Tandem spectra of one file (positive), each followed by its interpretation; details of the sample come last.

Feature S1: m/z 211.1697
strong (>30%): 95.0862 [C7H11+ (loss of C6H12O2)] 105.0341 109.1017 [C8H13+ (loss of C5H10O2)] 137.0965 [C9H13O+ (loss of C4H10O)]
medium (5-30%): 57.0709 [C4H9+ (loss of C9H14O2)] 69.0708 [C5H9+ (loss of C8H14O2)] 71.0500 [C4H7O+ (loss of C9H16O)] 81.0709 [C6H9+ (loss of C7H14O2)] 83.0860 [C6H11+ (loss of C7H12O2)] 97.1020 [C7H13+ (loss of C6H10O2)] 98.9849 99.0810 [C6H11O+ (loss of C7H12O)] 107.0859 [C8H11+ (loss of C5H12O2)] 109.0653 [C7H9O+ (loss of C6H14O)] 119.0862 121.1017 [C9H13+ (loss of C4H10O2)] 123.0809 [C8H11O+ (loss of C5H12O)] 123.1175 [C9H15+ (loss of C4H8O2)] 133.1015 [C10H13+ (loss of C3H10O2)] 135.1178 [C10H15+ (loss of C3H8O2)] 147.1172 [C11H15+ (loss of C2H8O2)] 151.1121 [C10H15O+ (loss of C3H8O)] 155.1072 [C9H15O2+ (loss of C4H8)] 175.1126 175.1488 [C13H19+ (loss of 2 H2O)] 193.1229 193.1589 [C13H21O+ (loss of H2O)] 211.1685 [precursor]
ID: C13H23O2+; most likely C13H22O2 as [M+H]+. No structure assigned. Estimated probability 0.84. It comes off at 15.7 min.

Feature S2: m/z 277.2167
strong (>30%): 111.0447 [C6H7O2+ (loss of C12H22)] 121.1017 [C9H13+ (loss of C9H16O2)] 151.0758 [C9H11O2+ (loss of C9H18)] 277.2174 [precursor]
medium (5-30%): 67.0552 [C5H7+] 69.0709 [C5H9+] 79.0551 [C6H7+ (loss of C12H22O2)] 81.0706 [C6H9+ (loss of C12H20O2)] 83.0862 [C6H11+ (loss of C12H18O2)] 93.0704 [C7H9+ (loss of C11H20O2)] 95.0862 [C7H11+ (loss of C11H18O2)] 105.0705 [C8H9+ (loss of C10H20O2)] 107.0863 [C8H11+ (loss of C10H18O2)] 109.1018 [C8H13+ (loss of C10H16O2)] 119.0860 [C9H11+ (loss of C9H18O2)] 120.0810 123.0810 [C8H11O+ (loss of C10H18O)] 123.1167 [C9H15+ (loss of C9H14O2)] 133.1016 [C10H13+ (loss of C8H16O2)] 135.1178 [C10H15+ (loss of C8H14O2)] 139.1123 [C9H15O+ (loss of C9H14O)] 147.1177 [C11H15+ (loss of C7H14O2)] 149.1332 [C11H17+ (loss of C7H12O2)] 159.1172 [C12H15+ (loss of C6H14O2)] 161.1327 [C12H17+ (loss of C6H12O2)] 163.1484 [C12H19+ (loss of C6H10O2)] 235.1696 [C15H23O2+ (loss of C3H6)] 259.2071 [C18H27O+ (loss of H2O)]
ID: Formula only (level 4): ion C18H29O2+; adduct uncertain. It comes off at 15.7 min.

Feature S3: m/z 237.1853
strong (>30%): 81.0706 [C6H9+ (loss of C9H16O2)] 93.0705 [C7H9+ (loss of C8H16O2)] 95.0862 [C7H11+ (loss of C8H14O2)] 109.1016 [C8H13+ (loss of C7H12O2)] 121.1016 [C9H13+ (loss of C6H12O2)] 123.1168 [C9H15+ (loss of C6H10O2)] 135.1171 [C10H15+ (loss of C5H10O2)] 159.1175 [C12H15+ (loss of C3H10O2)] 177.1279 [C12H17O+ (loss of C3H8O)] 179.1073 [C11H15O2+ (loss of C4H10)] 219.1753 [C15H23O+ (loss of H2O)] 237.1855 [precursor]
medium (5-30%): 57.0708 [C4H9+ (loss of C11H16O2)] 67.0551 [C5H7+ (loss of C10H18O2)] 69.0708 [C5H9+ (loss of C10H16O2)] 83.0865 [C6H11+ (loss of C9H14O2)] 99.0810 [C6H11O+ (loss of C9H14O)] 107.0863 [C8H11+ (loss of C7H14O2)] 119.0860 [C9H11+ (loss of C6H14O2)] 123.0810 [C8H11O+ (loss of C7H14O)] 137.0965 [C9H13O+ (loss of C6H12O)] 147.1176 [C11H15+ (loss of C4H10O2)] 149.1328 [C11H17+ (loss of C4H8O2)] 161.1325 [C12H17+ (loss of C3H8O2)] 169.0351 191.1435 [C13H19O+ (loss of C2H6O)] 201.1644 [C15H21+ (loss of 2 H2O)] 219.1387
ID: Composition C15H25O2+; not identified further. Estimated probability 1.00. It comes off at 15.7 min.

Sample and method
Source: Mus musculus
Acquired on: Q-Exactive
Study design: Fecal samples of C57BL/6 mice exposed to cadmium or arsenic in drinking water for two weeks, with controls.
Method: nanoLC Q-Exactive positive DDA
Strain: C57BL/6
Time: 2 weeks exposure
Medium: drinking water
Material: feces
Dataset: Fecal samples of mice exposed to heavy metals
